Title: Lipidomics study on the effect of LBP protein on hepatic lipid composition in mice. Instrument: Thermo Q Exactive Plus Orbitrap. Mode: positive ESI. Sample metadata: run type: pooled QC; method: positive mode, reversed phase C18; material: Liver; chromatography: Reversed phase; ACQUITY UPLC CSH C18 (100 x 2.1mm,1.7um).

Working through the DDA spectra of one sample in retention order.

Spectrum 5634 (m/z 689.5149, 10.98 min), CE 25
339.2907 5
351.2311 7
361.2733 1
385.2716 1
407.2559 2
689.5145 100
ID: Tentative composition C43H70NaO5+.
Fragment ions: 689.5145 = C43H70NaO5+ precursor; 361.2733 = C21H38NaO3+; 351.2311 = C22H32NaO2+; 339.2907 = C19H40NaO3+

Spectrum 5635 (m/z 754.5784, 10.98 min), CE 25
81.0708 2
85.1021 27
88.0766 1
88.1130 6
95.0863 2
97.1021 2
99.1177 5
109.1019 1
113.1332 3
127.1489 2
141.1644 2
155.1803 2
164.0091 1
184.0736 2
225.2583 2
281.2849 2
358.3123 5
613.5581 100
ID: Ion formula C43H81NO7P+; adduct and structure open. Likely class: Glycerophospholipids.
Fragment ions: 613.5581 = C41H73O3+; 358.3123 = C24H40NO+; 99.1177 = C7H15+; 88.1130 = C5H14N+; 85.1021 = C6H13+

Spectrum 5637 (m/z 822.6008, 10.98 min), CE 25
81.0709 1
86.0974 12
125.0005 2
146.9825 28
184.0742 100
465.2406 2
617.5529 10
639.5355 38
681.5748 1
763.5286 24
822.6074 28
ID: Ion formula C45H86NNaO8P+; adduct and structure open. Likely class: Glycerophospholipids. Another ion of the same compound would help confirm this.
Fragment ions: 822.6074 = C45H86NNaO8P+ precursor; 763.5286 = C42H77NaO8P+ loss of C3H9N; 146.9825 = C2H5NaO4P+; 86.0974 = C5H12N+

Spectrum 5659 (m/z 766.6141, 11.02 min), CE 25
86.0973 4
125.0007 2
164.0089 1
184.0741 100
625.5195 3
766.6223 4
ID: Unassigned.

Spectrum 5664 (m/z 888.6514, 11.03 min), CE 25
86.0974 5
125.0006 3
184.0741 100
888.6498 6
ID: Lipid PC 44:7 (C52H90NO8P, [M+H]+); chains and positions are not fixed.
Fragment ions: 888.6498 = C52H91NO8P+ precursor; 184.0741 = C5H15NO4P+; 86.0974 = C5H12N+

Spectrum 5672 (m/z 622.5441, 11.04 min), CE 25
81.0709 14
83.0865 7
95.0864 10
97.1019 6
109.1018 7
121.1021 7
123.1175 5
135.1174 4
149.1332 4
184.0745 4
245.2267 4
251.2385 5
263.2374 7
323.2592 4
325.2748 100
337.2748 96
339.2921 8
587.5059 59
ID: diacylglycerol; DG 17:1_18:2; C38H68O5; [M+NH4]+.
Fragment ions: 587.5059 = C38H67O4+ loss of H2O + NH3; 339.2921 = C21H39O3+; 251.2385 = C17H31O+; 149.1332 = C11H17+; 123.1175 = C9H15+; 109.1018 = C8H13+; 97.1019 = C7H13+; 95.0864 = C7H11+; 83.0865 = C6H11+; 81.0709 = C6H9+

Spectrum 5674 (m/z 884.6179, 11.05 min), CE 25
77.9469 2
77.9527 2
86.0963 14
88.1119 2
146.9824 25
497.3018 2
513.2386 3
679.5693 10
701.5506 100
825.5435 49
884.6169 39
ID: Ion C50H88NNaO8P+, likely [M+Na]+ of C50H88NO8P; structure open. Likely class: Glycerophospholipids.
Fragment ions: 884.6169 = C50H88NNaO8P+ precursor; 146.9824 = C2H5NaO4P+; 86.0963 = C5H12N+

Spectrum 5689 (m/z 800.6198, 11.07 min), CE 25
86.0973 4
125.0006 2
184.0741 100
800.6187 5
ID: Ion C45H87NO8P+, likely [M+H]+ of C45H86NO8P; structure open. Likely class: Glycerophospholipids.
Fragment ions: 800.6187 = C45H87NO8P+ precursor; 184.0741 = C5H15NO4P+; 86.0973 = C5H12N+

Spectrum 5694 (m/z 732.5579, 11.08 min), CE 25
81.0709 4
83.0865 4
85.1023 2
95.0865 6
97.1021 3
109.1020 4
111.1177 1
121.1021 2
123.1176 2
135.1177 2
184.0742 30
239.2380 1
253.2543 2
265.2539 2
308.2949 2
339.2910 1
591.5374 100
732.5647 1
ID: Ion formula C40H79NO8P+; adduct and structure open. Likely class: Glycerophospholipids.
Fragment ions: 732.5647 = C40H79NO8P+ precursor; 591.5374 = C38H71O4+; 184.0742 = C5H15NO4P+; 95.0865 = C7H11+

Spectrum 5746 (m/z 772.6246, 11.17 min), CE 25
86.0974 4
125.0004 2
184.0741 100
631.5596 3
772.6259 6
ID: Lipid PC O-36:2 (C44H86NO7P, [M+H]+); chains and positions are not fixed.
Fragment ions: 772.6259 = C44H87NO7P+ precursor; 184.0741 = C5H15NO4P+

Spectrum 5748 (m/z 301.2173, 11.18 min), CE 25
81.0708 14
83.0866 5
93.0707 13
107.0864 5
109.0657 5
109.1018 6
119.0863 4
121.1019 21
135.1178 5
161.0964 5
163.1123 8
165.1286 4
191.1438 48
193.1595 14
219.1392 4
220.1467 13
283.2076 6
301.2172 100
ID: Ion formula C20H29O2+; adduct and structure open.
Fragment ions: 301.2172 = C20H29O2+ precursor; 283.2076 = C20H27O+ loss of H2O; 220.1467 = C14H20O2+•; 219.1392 = C14H19O2+ loss of C6H10; 193.1595 = C13H21O+; 191.1438 = C13H19O+; 165.1286 = C11H17O+; 163.1123 = C11H15O+; 135.1178 = C10H15+; 119.0863 = C9H11+; 109.1018 = C8H13+; 109.0657 = C7H9O+; 107.0864 = C8H11+; 93.0707 = C7H9+; 83.0866 = C6H11+; 81.0708 = C6H9+

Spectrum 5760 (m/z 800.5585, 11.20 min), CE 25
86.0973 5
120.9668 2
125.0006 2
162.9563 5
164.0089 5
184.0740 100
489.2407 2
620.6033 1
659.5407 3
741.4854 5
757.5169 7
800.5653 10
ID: Ion formula C45H80NNaO7P+; adduct and structure open. Likely class: Glycerophospholipids. Another ion of the same compound would help confirm this.
Fragment ions: 800.5653 = C45H80NNaO7P+ precursor; 164.0089 = C2H8NNaO4P+; 86.0973 = C5H12N+

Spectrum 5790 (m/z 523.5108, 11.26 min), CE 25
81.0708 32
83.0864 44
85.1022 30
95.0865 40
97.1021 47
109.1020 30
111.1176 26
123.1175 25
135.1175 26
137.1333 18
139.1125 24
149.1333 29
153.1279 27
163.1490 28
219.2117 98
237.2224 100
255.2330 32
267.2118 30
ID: C34H67O3+ fits the precursor and fragments; [M+H]+ of C34H66O3. Structure not assigned.
Fragment ions: 255.2330 = C16H31O2+; 237.2224 = C16H29O+; 219.2117 = C16H27+; 163.1490 = C12H19+; 153.1279 = C10H17O+; 149.1333 = C11H17+; 139.1125 = C9H15O+; 137.1333 = C10H17+; 135.1175 = C10H15+; 123.1175 = C9H15+; 111.1176 = C8H15+; 109.1020 = C8H13+; 97.1021 = C7H13+; 95.0865 = C7H11+; 85.1022 = C6H13+; 83.0864 = C6H11+; 81.0708 = C6H9+

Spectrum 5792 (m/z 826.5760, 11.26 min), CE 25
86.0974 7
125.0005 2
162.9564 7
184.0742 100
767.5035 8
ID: Lipid PC 36:1 (C44H86NO8P, [M+K]+); chains and positions are not fixed. Another ion of the same compound would help confirm this.
Fragment ions: 767.5035 = C41H77KO8P+ loss of C3H9N; 162.9564 = C2H5KO4P+; 86.0974 = C5H12N+

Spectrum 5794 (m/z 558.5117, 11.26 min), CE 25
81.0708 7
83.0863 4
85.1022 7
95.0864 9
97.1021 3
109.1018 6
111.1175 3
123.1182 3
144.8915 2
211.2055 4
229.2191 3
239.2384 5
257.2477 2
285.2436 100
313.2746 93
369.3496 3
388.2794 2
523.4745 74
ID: Level 3: DG 14:0_16:0 | C33H64O5 | [M+NH4]+. Branching and the place of the chain on the backbone are not determined.
Fragment ions: 523.4745 = C33H63O4+ loss of H2O + NH3; 285.2436 = C17H33O3+; 239.2384 = C16H31O+; 109.1018 = C8H13+; 95.0864 = C7H11+; 85.1022 = C6H13+; 83.0863 = C6H11+; 81.0708 = C6H9+

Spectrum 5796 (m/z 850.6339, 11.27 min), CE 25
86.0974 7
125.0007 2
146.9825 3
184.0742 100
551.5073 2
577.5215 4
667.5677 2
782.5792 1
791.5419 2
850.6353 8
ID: Ion C49H89NO8P+, likely [M+H]+ of C49H88NO8P; structure open. Likely class: Glycerophospholipids.
Fragment ions: 850.6353 = C49H89NO8P+ precursor; 577.5215 = C37H69O4+; 184.0742 = C5H15NO4P+; 86.0974 = C5H12N+

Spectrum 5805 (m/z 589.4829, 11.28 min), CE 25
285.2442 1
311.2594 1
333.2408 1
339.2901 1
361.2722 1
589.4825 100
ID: Ion C35H66NaO5+, likely [M+Na]+ of C35H66O5; structure open. Likely class: Glycerolipids.
Fragment ions: 589.4825 = C35H66NaO5+ precursor; 339.2901 = C19H40NaO3+; 285.2442 = C17H33O3+

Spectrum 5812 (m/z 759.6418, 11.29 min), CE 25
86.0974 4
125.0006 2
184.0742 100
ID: Lipid SM 38:1;O2 (C43H87N2O6P, [M+H]+); chains and positions are not fixed.
Fragment ions: 184.0742 = C5H15NO4P+; 86.0974 = C5H12N+

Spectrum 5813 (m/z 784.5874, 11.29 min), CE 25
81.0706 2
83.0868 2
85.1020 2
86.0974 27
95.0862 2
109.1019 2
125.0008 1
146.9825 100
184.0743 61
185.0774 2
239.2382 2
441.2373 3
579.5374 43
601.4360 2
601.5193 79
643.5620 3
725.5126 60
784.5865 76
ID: Tentative composition C42H84NNaO8P+. Likely class: Glycerophospholipids.
Fragment ions: 784.5865 = C42H84NNaO8P+ precursor; 725.5126 = C39H75NaO8P+ loss of C3H9N; 601.5193 = C37H70NaO4+; 146.9825 = C2H5NaO4P+; 86.0974 = C5H12N+

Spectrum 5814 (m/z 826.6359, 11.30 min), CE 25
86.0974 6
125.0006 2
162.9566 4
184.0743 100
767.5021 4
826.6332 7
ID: Ion formula C47H89NO8P+; adduct and structure open. Likely class: Glycerophospholipids.
Fragment ions: 826.6332 = C47H89NO8P+ precursor; 184.0743 = C5H15NO4P+; 86.0974 = C5H12N+

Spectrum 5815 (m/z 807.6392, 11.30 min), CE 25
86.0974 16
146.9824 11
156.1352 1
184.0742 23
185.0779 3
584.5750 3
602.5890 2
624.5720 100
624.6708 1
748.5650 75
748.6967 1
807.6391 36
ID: Lipid SM 40:2;O2 (C45H89N2O6P, [M+Na]+); chains and positions are not fixed.
Fragment ions: 807.6391 = C45H89N2NaO6P+ precursor; 748.5650 = C42H80NNaO6P+ loss of C3H9N; 624.5720 = C40H75NNaO2+; 146.9824 = C2H5NaO4P+; 86.0974 = C5H12N+

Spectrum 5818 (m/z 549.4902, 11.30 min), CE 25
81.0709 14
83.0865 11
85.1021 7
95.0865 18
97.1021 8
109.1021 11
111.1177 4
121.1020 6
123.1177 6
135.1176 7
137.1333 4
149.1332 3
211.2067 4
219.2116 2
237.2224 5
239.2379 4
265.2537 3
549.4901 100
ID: Ion formula C35H65O4+; adduct and structure open. Likely class: Glycerolipids.
Fragment ions: 549.4901 = C35H65O4+ precursor; 237.2224 = C16H29O+; 219.2116 = C16H27+; 211.2067 = C14H27O+; 149.1332 = C11H17+; 137.1333 = C10H17+; 135.1176 = C10H15+; 123.1177 = C9H15+; 111.1177 = C8H15+; 109.1021 = C8H13+; 97.1021 = C7H13+; 95.0865 = C7H11+; 85.1021 = C6H13+; 83.0865 = C6H11+; 81.0709 = C6H9+

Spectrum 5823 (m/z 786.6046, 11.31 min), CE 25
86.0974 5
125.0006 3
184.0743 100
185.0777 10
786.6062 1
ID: Ion formula C44H85NO8P+; adduct and structure open. Likely class: Glycerophospholipids.
Fragment ions: 786.6062 = C44H85NO8P+ precursor; 184.0743 = C5H15NO4P+; 86.0974 = C5H12N+

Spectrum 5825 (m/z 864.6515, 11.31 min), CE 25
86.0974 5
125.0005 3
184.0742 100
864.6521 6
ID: Ion C50H91NO8P+, likely [M+H]+ of C50H90NO8P; structure open. Likely class: Glycerophospholipids.
Fragment ions: 864.6521 = C50H91NO8P+ precursor; 184.0742 = C5H15NO4P+; 86.0974 = C5H12N+

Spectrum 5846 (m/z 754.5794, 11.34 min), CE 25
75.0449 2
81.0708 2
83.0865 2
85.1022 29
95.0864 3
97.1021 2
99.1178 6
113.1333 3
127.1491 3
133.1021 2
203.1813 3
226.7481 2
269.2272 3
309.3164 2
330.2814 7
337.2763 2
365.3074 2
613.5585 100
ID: Ion formula C43H81NO7P+; adduct and structure open. Likely class: Glycerophospholipids.
Fragment ions: 613.5585 = C41H73O3+; 330.2814 = C22H36NO+; 99.1178 = C7H15+; 85.1022 = C6H13+

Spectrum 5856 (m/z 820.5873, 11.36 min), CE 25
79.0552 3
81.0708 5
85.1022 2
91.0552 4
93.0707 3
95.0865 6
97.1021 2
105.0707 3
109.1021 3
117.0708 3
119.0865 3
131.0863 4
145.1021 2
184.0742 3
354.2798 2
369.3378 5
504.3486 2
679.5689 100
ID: Fragments are those of a phosphatidylethanolamine. Mass fits PE 42:6, C47H82NO8P, as [M+H]+.
Fragment ions: 95.0865 = C7H11+; 91.0552 = C7H7+; 81.0708 = C6H9+

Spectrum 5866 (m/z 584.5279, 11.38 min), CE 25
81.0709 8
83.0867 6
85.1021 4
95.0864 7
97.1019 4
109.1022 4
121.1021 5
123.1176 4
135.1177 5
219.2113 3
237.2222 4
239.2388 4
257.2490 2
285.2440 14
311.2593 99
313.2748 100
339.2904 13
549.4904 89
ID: DG 16:0_16:1, C35H66O5, [M+NH4]+; diacylglycerol by its class-specific fragments.
Fragment ions: 549.4904 = C35H65O4+ loss of H2O + NH3; 285.2440 = C17H33O3+; 239.2388 = C16H31O+; 135.1177 = C10H15+; 123.1176 = C9H15+; 109.1022 = C8H13+; 97.1019 = C7H13+; 95.0864 = C7H11+; 85.1021 = C6H13+; 83.0867 = C6H11+; 81.0709 = C6H9+

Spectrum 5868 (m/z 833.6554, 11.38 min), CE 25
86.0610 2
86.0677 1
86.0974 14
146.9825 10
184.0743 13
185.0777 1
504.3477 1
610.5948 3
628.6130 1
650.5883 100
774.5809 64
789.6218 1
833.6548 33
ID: Ion C47H91N2NaO6P+, likely [M+Na]+ of C47H91N2O6P; structure open. Likely class: Sphingolipids.
Fragment ions: 833.6548 = C47H91N2NaO6P+ precursor; 774.5809 = C44H82NNaO6P+ loss of C3H9N; 146.9825 = C2H5NaO4P+; 86.0974 = C5H12N+

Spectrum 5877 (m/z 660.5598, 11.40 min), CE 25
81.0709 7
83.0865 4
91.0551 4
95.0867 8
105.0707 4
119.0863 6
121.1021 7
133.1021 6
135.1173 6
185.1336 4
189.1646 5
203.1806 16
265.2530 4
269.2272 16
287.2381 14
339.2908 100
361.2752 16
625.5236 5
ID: diacylglycerol; DG 18:1_20:4; C41H70O5; [M+NH4]+. Chain lengths come from the fragments; sn-positions and double-bond positions are open.
Fragment ions: 625.5236 = C41H69O4+ loss of H2O + NH3; 339.2908 = C21H39O3+; 203.1806 = C15H23+; 189.1646 = C14H21+; 135.1173 = C10H15+; 133.1021 = C10H13+; 119.0863 = C9H11+; 105.0707 = C8H9+; 95.0867 = C7H11+; 91.0551 = C7H7+; 83.0865 = C6H11+; 81.0709 = C6H9+
